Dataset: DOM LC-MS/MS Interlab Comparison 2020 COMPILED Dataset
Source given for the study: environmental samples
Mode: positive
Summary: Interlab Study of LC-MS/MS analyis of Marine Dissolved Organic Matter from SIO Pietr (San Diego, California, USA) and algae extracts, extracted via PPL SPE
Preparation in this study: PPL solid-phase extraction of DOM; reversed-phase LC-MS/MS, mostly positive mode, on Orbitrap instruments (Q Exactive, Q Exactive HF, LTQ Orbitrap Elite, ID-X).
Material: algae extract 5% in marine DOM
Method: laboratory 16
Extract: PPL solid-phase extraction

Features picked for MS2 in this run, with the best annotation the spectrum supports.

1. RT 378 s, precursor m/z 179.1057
strong (>30%): 105.0692 [C8H9+] 119.0848 [C9H11+] 133.1003 [C10H13+] 151.1108 [C10H15O+] 161.0951 [C11H13O+] 179.1055 [precursor]
medium (5-30%): 59.0491 [C3H7O+] 67.0540 [C5H7+] 79.0538 [C6H7+] 81.0694 [C6H9+] 91.0536 [C7H7+] 93.0693 [C7H9+] 95.0485 [C6H7O+] 95.0849 [C7H11+] 107.0849 [C8H11+] 109.0642 [C7H9O+] 109.1005 [C8H13+] 119.0484 [C8H7O+] 121.0640 [C8H9O+] 121.1004 [C9H13+] 123.0797 [C8H11O+] 133.0640 [C9H9O+] 135.0795 [C9H11O+] 137.0591 [C8H9O2+] 137.0953 [C9H13O+] 143.0847 [C11H11+] 151.0745 [C9H11O2+] 161.0589
Call: The ion is C11H15O2+. Confidence 1.00.

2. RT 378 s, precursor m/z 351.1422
strong (>30%): 227.1053 [C15H15O2+] 231.0998 [C14H15O3+] 245.1157 [C15H17O3+] 259.1316 [C16H19O3+] 273.1106 [C16H17O4+] 287.1264 [C17H19O4+] 291.1215 [C16H19O5+] 305.1367 [C17H21O5+] 319.0818 333.1315 [C18H21O6+] 351.1419 [precursor]
medium (5-30%): 157.1004 [C12H13+] 161.0952 [C11H13O+] 171.1161 [C13H15+] 173.0950 [C12H13O+] 185.0954 [C13H13O+] 187.1106 [C13H15O+] 189.0898 [C12H13O2+] 199.1105 [C14H15O+] 203.1054 [C13H15O2+] 213.0905 [C14H13O2+] 217.0845 [C13H13O3+] 217.1207 [C14H17O2+] 255.1005 [C16H15O3+] 259.0954 [C15H15O4+] 283.1067 315.1214 [C18H19O5+] 319.1195
Call: The ion is C18H23O7+. Confidence 1.00.

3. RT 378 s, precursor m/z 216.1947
strong (>30%): 198.1840 [C12H24NO+] 216.1943 [precursor]
medium (5-30%): 86.0594 [C4H8NO+] 100.0750 [C5H10NO+]
weak (<5%): 57.0698 71.0852 118.0855 156.1738
Call: C12H26NO2+; most likely C12H25NO2 as [M+H]+. No structure assigned. Confidence 0.98.

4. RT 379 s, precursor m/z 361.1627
strong (>30%): 171.1153 [C13H15+] 173.0949 [C12H13O+] 187.1102 [C13H15O+] 197.0947 [C14H13O+] 201.0900 [C13H13O2+] 211.1106 [C15H15O+] 213.1258 [C15H17O+] 215.1055 [C14H15O2+] 225.0901 [C15H13O2+] 229.0850 [C14H13O3+] 229.1208 [C15H17O2+] 239.1055 [C16H15O2+] 241.1211 [C16H17O2+] 243.0994 [C15H15O3+] 243.1364 [C16H19O2+] 257.1149 [C16H17O3+] 271.0962 [C16H15O4+] 271.1320 [C17H19O3+] 275.1266 [C16H19O4+] 285.1111 [C17H17O4+] 289.1429 [C17H21O4+] 299.1266 [C18H19O4+] 299.1627 [C19H23O3+] 303.1218 [C17H19O5+] 317.1368 [C18H21O5+] 331.1185 [C18H19O6+] 345.1317 [C19H21O6+] 345.1686
Call: The ion is C20H25O6+. Possibly formed in the source. Confidence 0.99.

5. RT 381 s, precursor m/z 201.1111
strong (>30%): 95.0849 [C7H11+] 123.0796 [C8H11O+] 151.0744 [C9H11O2+]
medium (5-30%): 81.0694 [C6H9+] 105.0692 [C8H9+] 109.0642 [C7H9O+] 133.0640 [C9H9O+] 141.0901 [C8H13O2+] 155.1056 [C9H15O2+] 169.0849 [C9H13O3+] 173.0950 183.1005 [C10H15O3+]
weak (<5%): 79.0536 91.0537 97.0643 107.0849 [C8H11+] 131.0848 145.1003 155.0862 159.0794 165.0899 173.0587 173.1308 187.0954
Call: The ion is C10H17O4+. Confidence 0.92.

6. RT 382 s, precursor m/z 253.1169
strong (>30%): 253.1173 [precursor]
medium (5-30%): 161.0699 [C9H9N2O+] 189.0650 [C10H9N2O2+] 193.0977 [C10H13N2O2+] 194.1038 [C10H14N2O2+•] 221.0912 [C11H13N2O3+]
weak (<5%): 105.0690 119.0848 [C9H11+] 121.1006 123.0795 133.0755 [C8H9N2+] 133.1002 [C10H13+] 135.0798 145.0744 147.0542 [C8H7N2O+] 147.0795 [C10H11O+] 147.1161 151.0746 [C9H11O2+] 161.0958 165.0900 [C10H13O2+] 175.0744 [C11H11O2+] 175.1105 179.1060 203.0695 207.0997 207.1376 235.0943 235.1296
Call: C12H17N2O4+; most likely C12H16N2O4 as [M+H]+. No structure assigned. Confidence 0.99.

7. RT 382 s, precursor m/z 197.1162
strong (>30%): 121.0641 [C8H9O+] 123.0797 [C8H11O+] 137.0953 [C9H13O+] 165.0900 [C10H13O2+]
medium (5-30%): 67.0539 [C5H7+] 71.0488 79.0537 [C6H7+] 81.0694 [C6H9+] 83.0487 [C5H7O+] 85.0279 91.0536 [C7H7+] 93.0694 [C7H9+] 95.0485 [C6H7O+] 95.0849 [C7H11+] 105.0693 [C8H9+] 107.0848 [C8H11+] 109.0641 [C7H9O+] 109.1005 [C8H13+] 119.0849 [C9H11+] 123.0433 [C7H7O2+] 133.1003 [C10H13+] 137.0591 [C8H9O2+] 147.0795 [C10H11O+] 151.0744 [C9H11O2+] 151.1108 [C10H15O+] 161.0950 [C11H13O+] 179.1055 [C11H15O2+] 197.1158 [precursor]
Call: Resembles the [M+H]+ spectrum of Methyl jasmonate (CCC=CCC1C(=O)CCC1CC(=O)OC, m/z 225.1485); the precursor differs by -C2H4. Ion C11H17O3+, neutral C11H16O3. The scaffold is a hypothesis.

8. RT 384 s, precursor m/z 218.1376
strong (>30%): 123.0797 [C8H11O+] 151.0744 [C9H11O2+] 155.1057 [C9H15O2+] 183.1005 [C10H15O3+]
medium (5-30%): 95.0848 [C7H11+] 141.0902 [C8H13O2+] 169.0849 [C9H13O3+] 201.1109 [C10H17O4+]
weak (<5%): 81.0695 105.0690 109.0642 133.0641 165.0904 [C10H13O2+] 187.0953
Call: C10H20NO4+; most likely C10H16O4 as [M+NH4]+. No structure assigned. Confidence 0.98.
Ranked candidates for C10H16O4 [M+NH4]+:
0.08 methyl 5-(5-oxooxolan-2-yl)pentanoate, COC(=O)CCCCC1CCC(=O)O1
0.07 methyl 4-[(3R,5R)-5-methyl-2-oxooxolan-3-yl]butanoate, COC(=O)CCCC1CC(C)OC1=O
0.06 methyl 3-(2,2-dimethyl-5-oxooxolan-3-yl)propanoate, COC(=O)CCC1CC(=O)OC1(C)C
0.79 something else

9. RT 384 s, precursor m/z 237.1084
strong (>30%): 237.1084 [precursor]
medium (5-30%): 107.0849 [C8H11+] 121.1006 [C9H13+] 131.0847 [C10H11+] 135.0795 [C9H11O+] 145.1005 [C11H13+] 149.0952 [C10H13O+] 159.0793 [C11H11O+] 163.0744 [C10H11O2+] 163.1108 [C11H15O+] 177.0539 177.0898 [C11H13O2+] 191.1056 205.0848 219.0996 [C11H16NaO3+]
weak (<5%): 93.0693 [C7H9+] 105.0692 [C8H9+] 119.0851 [C9H11+] 121.0639 [C8H9O+] 123.0798 [C8H11O+] 133.1004 [C10H13+] 149.0590 [C9H9O2+] 159.1157 173.0950 177.1258 195.1002 [C11H15O3+] 205.0478 219.1350
Call: The ion is C11H18NaO4+. Another ion of the same compound would help confirm this. Confidence 0.91.

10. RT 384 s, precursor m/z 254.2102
strong (>30%): 69.0696 [C5H9+] 101.0591 [C5H9O2+] 118.0855 [C5H12NO2+] 186.1478 [C10H20NO2+] 254.2101 [precursor]
medium (5-30%): 130.0856 [C6H12NO2+] 161.0700 162.0735 184.1325 [C10H18NO2+] 190.0684 194.1000 195.1077 222.0939
weak (<5%): 59.0491 86.0596 98.0595 116.0697 194.0810
Call: The ion is C15H28NO2+. Confidence 1.00.

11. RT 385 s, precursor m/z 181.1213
strong (>30%): 93.0693 [C7H9+] 105.0693 [C8H9+] 107.0849 [C8H11+] 121.0641 [C8H9O+] 121.1005 [C9H13+] 123.0797 [C8H11O+] 163.1107 [C11H15O+] 181.1210 [precursor]
medium (5-30%): 55.0179 [C3H3O+] 67.0540 [C5H7+] 71.0489 [C4H7O+] 79.0538 [C6H7+] 81.0694 [C6H9+] 83.0486 [C5H7O+] 95.0849 [C7H11+] 109.0642 [C7H9O+] 111.0798 [C7H11O+] 119.0849 [C9H11+] 125.0590 [C7H9O2+] 125.0954 [C8H13O+] 135.0796 [C9H11O+] 135.1160 [C10H15+] 139.0746 [C8H11O2+] 139.1109 [C9H15O+] 145.1003 [C11H13+] 149.0588 153.0902 [C9H13O2+] 163.0743
Call: The ion is C11H17O2+. Confidence 1.00.

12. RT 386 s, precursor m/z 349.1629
strong (>30%): 171.1160 [C13H15+] 173.0948 [C12H13O+] 201.0898 [C13H13O2+] 215.1057 [C14H15O2+] 229.0844 [C14H13O3+] 229.1206 [C15H17O2+] 243.0994 [C15H15O3+] 243.1364 [C16H19O2+] 257.1156 [C16H17O3+] 257.1520 [C17H21O2+] 271.0955 [C16H15O4+] 271.1313 [C17H19O3+] 285.1466 [C18H21O3+] 289.1060 [C16H17O5+] 289.1424 [C17H21O4+] 303.1210 [C17H19O5+] 303.1568 [C18H23O4+] 313.1409 [C19H21O4+] 331.1152 331.1520 [C19H23O5+] 349.1642 [precursor]
medium (5-30%): 145.1003 [C11H13+] 185.0953 [C13H13O+] 187.1105 [C13H15O+] 199.1105 [C14H15O+] 261.1094 275.1264 [C16H19O4+] 317.1040
Call: The ion is C19H25O6+. Confidence 1.00.

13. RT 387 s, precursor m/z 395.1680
strong (>30%): 119.0850 [C9H11+] 201.0904 [C13H13O2+] 215.1057 [C14H15O2+] 229.0845 [C14H13O3+] 229.1205 [C15H17O2+] 239.1059 243.0997 [C15H15O3+] 243.1368 [C16H19O2+] 252.0898 257.0791 257.1155 [C16H17O3+] 271.0953 271.1299 285.1102 [C17H17O4+] 289.1054 [C16H17O5+] 289.1413 [C17H21O4+] 299.1257 [C18H19O4+] 303.1215 [C17H19O5+] 317.1001 [C17H17O6+] 317.1364 [C18H21O5+] 331.1517 [C19H23O5+] 335.1475 [C18H23O6+] 345.1324 [C19H21O6+] 349.1631 [C19H25O6+] 359.1457 [C20H23O6+] 363.1478 377.1598 [C20H25O7+] 395.1704 [precursor]
Call: C20H27O8+; most likely C20H26O8 as [M+H]+. No structure assigned. Confidence 0.93.

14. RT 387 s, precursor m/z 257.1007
strong (>30%): 121.0641 [C8H9O+] 137.0590 [C8H9O2+] 165.0537 [C9H9O3+] 179.0693 [C10H11O3+] 193.0485 [C10H9O4+] 207.0641 [C11H11O4+] 225.0742 [C11H13O5+]
medium (5-30%): 55.0179 [C3H3O+] 93.0693 [C7H9+] 99.0434 [C5H7O2+] 119.0849 [C9H11+] 123.0434 [C7H7O2+] 123.0797 [C8H11O+] 137.0950 [C9H13O+] 147.0432 [C9H7O2+] 149.0589 [C9H9O2+] 151.0383 [C8H7O3+] 151.0744 [C9H11O2+] 165.0900 [C10H13O2+] 175.0378 [C10H7O3+] 179.1054 [C11H15O2+] 183.0639 [C9H11O4+] 197.0794 [C10H13O4+] 197.0953 197.1317 211.0575 211.1120 243.0853 [C11H15O6+]
Call: C12H17O6+; most likely C12H16O6 as [M+H]+. No structure assigned. Confidence 0.96.

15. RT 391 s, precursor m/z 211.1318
strong (>30%): 57.0335 [C3H5O+] 81.0694 [C6H9+] 93.0693 [C7H9+] 95.0849 [C7H11+] 105.0692 [C8H9+] 107.0849 [C8H11+] 109.0641 [C7H9O+] 111.0798 [C7H11O+] 123.0797 [C8H11O+] 147.1159 [C11H15+] 151.0744 [C9H11O2+] 151.1108 [C10H15O+] 154.0489 155.0524 165.1264 [C11H17O+] 183.1370 [C11H19O2+] 193.1211 [C12H17O2+] 197.0627 211.1317 [precursor]
medium (5-30%): 55.0179 [C3H3O+] 91.0536 [C7H7+] 95.0485 [C6H7O+] 113.0590 [C6H9O2+] 119.0848 [C9H11+] 133.0640 [C9H9O+] 133.1004 [C10H13+] 137.0589 [C8H9O2+] 165.0901 [C10H13O2+]
Call: The ion is C12H19O3+. Confidence 1.00.

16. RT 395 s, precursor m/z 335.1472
strong (>30%): 215.1055 [C14H15O2+] 229.1207 [C15H17O2+] 257.1154 [C16H17O3+] 271.1314 [C17H19O3+] 275.1270 [C16H19O4+] 289.1421 [C17H21O4+] 317.1366 [C18H21O5+] 335.1467 [precursor]
medium (5-30%): 145.1002 [C11H13+] 157.1001 [C12H13+] 159.0797 [C11H11O+] 159.1158 [C12H15+] 171.1158 [C13H15+] 173.0952 [C12H13O+] 187.1106 [C13H15O+] 201.0897 [C13H13O2+] 201.1261 [C14H17O+] 203.1055 [C13H15O2+] 211.1105 [C15H15O+] 229.0845 [C14H13O3+] 243.0996 [C15H15O3+] 243.1365 [C16H19O2+] 247.1306 [C15H19O3+] 257.0786 [C15H13O4+] 261.1089 275.0904 [C15H15O5+] 299.1263 [C18H19O4+] 303.1245
Call: The ion is C18H23O6+. Confidence 1.00.

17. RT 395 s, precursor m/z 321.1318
strong (>30%): 173.0952 [C12H13O+] 187.1104 [C13H15O+] 201.0897 [C13H13O2+] 215.1053 [C14H15O2+] 243.1000 [C15H15O3+] 261.1111 [C15H17O4+] 275.1263 [C16H19O4+] 303.1210 [C17H19O5+] 303.1573 321.1325 [precursor]
medium (5-30%): 145.1003 [C11H13+] 157.0999 [C12H13+] 159.0795 [C11H11O+] 159.1158 [C12H15+] 171.1156 [C13H15+] 187.0742 [C12H11O2+] 201.1265 [C14H17O+] 219.0989 229.0827 229.1201 233.1148 243.1367 [C16H19O2+] 247.0923 247.1303 257.1159 [C16H17O3+] 257.1519 275.1624 289.1106
Call: The ion is C17H21O6+. Confidence 1.00.

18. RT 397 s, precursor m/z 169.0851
strong (>30%): 79.0537 [C6H7+] 81.0694 [C6H9+] 95.0849 [C7H11+] 109.0641 [C7H9O+] 123.0796 [C8H11O+]
medium (5-30%): 67.0540 [C5H7+] 97.0641 [C6H9O+] 105.0692 [C8H9+] 109.1005 125.0590 [C7H9O2+] 141.0901 [C8H13O2+] 151.0744 [C9H11O2+] 169.0847 [precursor]
weak (<5%): 55.0178 [C3H3O+] 83.0485 85.0641 91.0537 93.0692 95.0484 [C6H7O+] 99.0797 [C6H11O+] 107.0848 109.0277 111.0433 113.0590 123.1157 127.0746 133.0636 137.0590
Call: The ion is C9H13O3+. Confidence 1.00.

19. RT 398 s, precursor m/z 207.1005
strong (>30%): 179.1055 [C11H15O2+] 207.0997 [precursor]
medium (5-30%): 105.0692 [C8H9+] 107.0848 [C8H11+] 109.0642 [C7H9O+] 119.0848 [C9H11+] 123.0796 [C8H11O+] 133.0640 [C9H9O+] 133.1003 [C10H13+] 143.0847 [C11H11+] 147.0432 [C9H7O2+] 147.0795 [C10H11O+] 147.1159 161.0951 [C11H13O+] 161.1315 165.0900 [C10H13O2+] 189.0898 [C12H13O2+] 189.1262
weak (<5%): 55.0183 91.0537 [C7H7+] 93.0692 137.0953 [C9H13O+] 151.0745 [C9H11O2+] 151.1107 161.0588 175.0380 175.0741 [C11H11O2+] 179.0686
Call: The ion is C12H15O3+. Confidence 1.00.

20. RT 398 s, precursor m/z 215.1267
strong (>30%): 97.0642 [C6H9O+] 129.0902 [C7H13O2+]
medium (5-30%): 69.0696 [C5H9+] 71.0488 [C4H7O+] 95.0849 [C7H11+] 101.0955 [C6H13O+] 111.0434 [C6H7O2+] 113.0954 [C7H13O+] 123.0797 [C8H11O+] 155.1056 [C9H15O2+] 157.0849 [C8H13O3+] 169.1002 187.1106 215.1251 [precursor]
weak (<5%): 55.0542 [C4H7+] 81.0694 [C6H9+] 95.0485 109.0642 [C7H9O+] 109.1006 [C8H13+] 137.0953 [C9H13O+] 143.0694 151.0743 [C9H11O2+] 155.0694 159.0795 159.1157 165.0901 [C10H13O2+] 173.0950 187.0741
Call: The ion is C11H19O4+. Confidence 0.99.

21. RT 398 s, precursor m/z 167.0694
strong (>30%): 167.0693 [precursor]
medium (5-30%): 79.0537 [C6H7+] 93.0693 [C7H9+] 107.0485 [C7H7O+] 107.0849 121.1005 135.0432 [C8H7O2+] 139.0745 [C8H11O2+] 149.0952
weak (<5%): 57.0335 [C3H5O+] 67.0540 [C5H7+] 81.0694 [C6H9+] 83.0487 [C5H7O+] 91.0536 [C7H7+] 95.0486 [C6H7O+] 95.0850 [C7H11+] 97.0642 [C6H9O+] 109.0642 [C7H9O+] 111.0435 [C6H7O2+] 111.0798 [C7H11O+] 121.0641 [C8H9O+] 123.0797 [C8H11O+] 125.0590 [C7H9O2+] 125.0954 135.0796 139.0384 [C7H7O3+] 139.1109 149.0589 [C9H9O2+]
Call: The ion is C9H11O3+. Confidence 1.00.

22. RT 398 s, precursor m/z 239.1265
strong (>30%): 179.1055 [C11H15O2+] 207.1002 [C12H15O3+] 221.1155 [C13H17O3+] 239.1263 [precursor]
medium (5-30%): 93.0693 [C7H9+] 105.0692 [C8H9+] 107.0486 [C7H7O+] 107.0849 [C8H11+] 109.0642 [C7H9O+] 119.0849 [C9H11+] 123.0796 [C8H11O+] 133.1004 [C10H13+] 135.0796 [C9H11O+] 135.1160 [C10H15+] 137.0592 [C8H9O2+] 137.0953 [C9H13O+] 147.0794 [C10H11O+] 151.0745 [C9H11O2+] 161.0951 [C11H13O+] 165.0900 [C10H13O2+] 167.0692 [C9H11O3+] 175.1105 [C12H15O+] 179.0697 [C10H11O3+] 189.0900 [C12H13O2+] 193.0849 [C11H13O3+] 193.1211 [C12H17O2+] 197.0921 197.1162 [C11H17O3+]
Call: The ion is C13H19O4+. Confidence 1.00.
